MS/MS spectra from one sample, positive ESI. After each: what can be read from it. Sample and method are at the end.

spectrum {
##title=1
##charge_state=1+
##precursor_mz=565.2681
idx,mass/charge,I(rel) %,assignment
1,87.0548,15,C3H7N2O+
2,120.0806,15,C8H10N+
3,207.1136,31,C11H15N2O2+
4,217.1206,100,
5,218.1242,9,
6,235.1099,11,C17H15O+
7,297.1112,9,
8,314.1397,7,C18H20NO4+
9,331.1649,32,C18H23N2O4+
10,332.1668,7,
11,349.1521,23,
12,489.2009,8,C23H29N4O8+ loss of C2H8N2O
13,548.2423,15,
14,565.2689,13,
}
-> C25H37N6O9+; most likely C25H36N6O9 as [M+H]+. No structure assigned. Class: Polypeptides. RT = 2.0 min.
Chance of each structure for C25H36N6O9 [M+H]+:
0.20 CC(O)C(NC(=O)C1CCCN1C(=O)C(CC(N)=O)NC(=O)C(Cc1ccccc1)NC(=O)C(N)CO)C(=O)O (in silico)
0.80 none of these

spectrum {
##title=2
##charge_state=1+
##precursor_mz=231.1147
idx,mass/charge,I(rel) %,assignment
1,86.0951,11,
2,130.0648,9,C9H8N+
3,143.0724,18,
4,154.0649,8,C11H8N+ loss of C2H7NO2
5,156.0811,9,C11H10N+ loss of C2H5NO2
6,157.0895,17,
7,158.0966,100,C11H12N+ loss of C2H3NO2
8,159.0999,9,
9,168.0820,14,C12H10N+ loss of CH5NO2
10,169.0857,7,
11,182.0986,7,
12,188.0742,17,
13,214.0873,26,C13H12NO2+ loss of NH3
14,231.1135,27,precursor
}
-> Formula C13H14N2O2, ion [M+H]+. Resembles Tetrahydroharman-3-carboxylic acid (CC1NC(C(=O)O)Cc2c1[nH]c1ccccc21) but not peak for peak; possibly an isomer. Compound class: Alkaloids and derivatives / Harmala alkaloids. RT = 2.1 min

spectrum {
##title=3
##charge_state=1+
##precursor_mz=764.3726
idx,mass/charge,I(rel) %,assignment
1,147.1140,5,C6H15N2O2+
2,167.0814,6,C8H11N2O2+
3,178.0513,7,
4,185.0925,8,C8H13N2O3+
5,195.0772,6,C9H11N2O3+
6,196.0618,17,
7,213.0899,10,
8,217.1355,17,C10H21N2OS+
9,244.1686,31,C16H22NO+
10,245.1322,4,
11,259.0775,7,
12,277.0878,17,
13,700.3738,5,
14,764.3715,100,precursor
}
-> C35H54N7O10S+; most likely C35H53N7O10S as [M+H]+. No structure assigned. RT = 2.1 min.
Chance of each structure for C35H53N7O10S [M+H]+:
0.23 CS(=O)CCC(NC(=O)C(N)CCC(=O)O)C(=O)N1CCCC1C(=O)NC(Cc1ccccc1)C(=O)N1CCCC1C(=O)NC(CCCCN)C(=O)O (in silico)
0.77 none of these

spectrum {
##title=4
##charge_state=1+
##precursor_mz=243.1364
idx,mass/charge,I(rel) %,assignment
1,81.0351,9,
2,84.0444,24,C4H6NO+
3,84.0790,28,C5H10N+
4,86.0963,100,C5H12N+
5,98.0606,10,C5H8NO+
6,120.0818,23,C8H10N+
7,129.1014,32,C6H13N2O+
8,130.0498,40,C5H8NO3+
9,130.0840,18,
10,197.1292,53,C10H17N2O2+ loss of CH2O2
11,198.1337,15,
12,217.1358,16,
13,225.1242,68,C11H17N2O3+ loss of H2O
14,243.1348,16,precursor
}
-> C11H19N2O4+; most likely C11H18N2O4 as [M+H]+. No structure assigned. Class: Carboxylic acids and derivatives. RT = 2.0 min.
Chance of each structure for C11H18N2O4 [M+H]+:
0.38 CC(C)CC1NC(=O)C(CCC(=O)O)NC1=O
0.06 Pyroglutamylleucine, CC(C)CC(NC(=O)C1CCC(=O)N1)C(=O)O
0.06 3-(5-butan-2-yl-3,6-dioxopiperazin-2-yl)propanoic acid, CCC(C)C1NC(=O)C(CCC(=O)O)NC1=O
0.50 none of these

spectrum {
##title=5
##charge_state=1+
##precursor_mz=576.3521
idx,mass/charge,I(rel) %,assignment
1,110.0702,31,C5H8N3+
2,116.0714,7,C5H10NO2+
3,178.1340,17,C10H16N3+
4,183.1503,23,C10H19N2O+
5,211.1442,18,C11H19N2O2+
6,223.1568,34,
7,224.1565,7,
8,251.1518,51,
9,252.1563,11,
10,326.2093,55,
11,327.2104,8,
12,461.2898,33,
13,462.2899,9,C27H36N5O2+
14,576.3527,100,precursor
}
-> C28H46N7O6+; most likely C28H45N7O6 as [M+H]+. No structure assigned. Class: Polypeptides. RT = 11.2 min.
Chance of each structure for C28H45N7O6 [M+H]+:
0.13 CC(C)CC(NC(=O)C1CCCN1C(=O)C(CC(C)C)NC(=O)C(N)Cc1cnc[nH]1)C(=O)N1CCCC1C(=O)O
0.04 CCC(C)C(NC(=O)C1CCCN1C(=O)C(NC(=O)C(N)Cc1cnc[nH]1)C(C)CC)C(=O)N1CCCC1C(=O)O (in silico)
0.03 CCC(C)C(NC(=O)C(N)Cc1cnc[nH]1)C(=O)N1CCCC1C(=O)NC(CC(C)C)C(=O)N1CCCC1C(=O)O (in silico)
0.80 none of these

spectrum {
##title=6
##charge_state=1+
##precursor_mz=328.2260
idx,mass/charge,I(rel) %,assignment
1,86.0956,7,C5H12N+
2,104.0529,5,
3,169.1345,9,C9H17N2O+
4,197.1305,14,C15H17+
5,229.1563,100,
6,230.1603,11,
7,328.2263,24,
}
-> C16H30N3O4+; most likely C16H29N3O4 as [M+H]+. No structure assigned. Class: Carboxylic acids and derivatives. RT = 2.2 min.
Chance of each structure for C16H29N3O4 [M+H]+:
0.50 Diprotin B, CC(C)CC(NC(=O)C1CCCN1C(=O)C(N)C(C)C)C(=O)O
0.31 CCC(C)C(NC(=O)C1CCCN1C(=O)C(N)C(C)C)C(=O)O
0.19 none of these

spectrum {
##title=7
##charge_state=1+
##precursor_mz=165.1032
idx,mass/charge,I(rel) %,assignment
1,121.0751,3,C7H9N2+ loss of C2H4O
2,122.0837,31,
3,123.0918,22,C7H11N2+ loss of C2H2O
4,124.0965,2,
5,147.0909,1,C9H11N2+ loss of H2O
6,165.1029,100,precursor
}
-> C9H13N2O+; most likely C9H12N2O as [M+H]+. No structure assigned. Class: Diazines. RT = 1.9 min

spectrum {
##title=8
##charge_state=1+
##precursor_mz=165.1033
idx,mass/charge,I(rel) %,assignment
1,107.0626,1,
2,121.0758,3,C7H9N2+ loss of C2H4O
3,122.0835,32,
4,123.0915,22,C7H11N2+ loss of C2H2O
5,147.0942,3,
6,165.1031,100,precursor
}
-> C9H13N2O+; most likely C9H12N2O as [M+H]+. No structure assigned. Class: Diazines. RT = 2.0 min

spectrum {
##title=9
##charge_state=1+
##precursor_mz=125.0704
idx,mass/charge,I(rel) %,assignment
1,84.9560,5,
2,97.0768,9,C5H9N2+ loss of CO
3,108.0430,23,C6H6NO+ loss of NH3
4,109.0266,8,
5,118.9587,9,
6,125.0711,100,precursor
}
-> C6H9N2O+; most likely C6H8N2O as [M+H]+. No structure assigned. RT = 11.5 min.
Chance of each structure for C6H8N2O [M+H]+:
0.07 3,6-diaminocyclohexa-2,4-dien-1-one, NC1=CC(=O)C(N)C=C1
0.04 2H-pyran-5-carboximidamide, N=C(N)C1=COCC=C1
0.89 none of these

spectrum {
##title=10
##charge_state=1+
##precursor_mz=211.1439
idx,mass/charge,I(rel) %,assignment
1,86.0960,12,C5H12N+
2,97.0621,2,
3,98.0602,15,C5H8NO+
4,111.0825,3,
5,111.1153,3,C8H15+
6,114.0857,4,
7,127.0895,2,
8,133.0742,2,C8H9N2+ loss of C3H10O2
9,155.0801,4,C7H11N2O2+ loss of C4H8
10,155.1563,5,
11,183.1477,5,C10H19N2O+ loss of CO
12,192.0735,2,
13,197.1043,2,
14,211.1441,100,precursor
}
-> Composition C11H19N2O2+; not identified further. RT = 12.0 min.
Chance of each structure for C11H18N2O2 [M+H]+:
0.10 Cyclo(proline-leucine), CC(C)CC1NC(=O)C2CCCN2C1=O
0.05 CCCCC1NC(=O)C2CCCN2C1=O
0.85 none of these

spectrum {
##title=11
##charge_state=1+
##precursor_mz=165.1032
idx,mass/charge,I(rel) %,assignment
1,121.0759,4,C7H9N2+ loss of C2H4O
2,122.0841,27,
3,123.0918,20,C7H11N2+ loss of C2H2O
4,147.0926,1,C9H11N2+ loss of H2O
5,165.1031,100,precursor
}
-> C9H13N2O+; most likely C9H12N2O as [M+H]+. No structure assigned. RT = 1.9 min

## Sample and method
Study organism: Escherichia coli
Instrument: maXis 4G
Material: culture supernatant
Extract: solid-phase extraction, methanol eluate
Medium: tryptic soy broth
Dataset: AMG Bloom Attack
Repository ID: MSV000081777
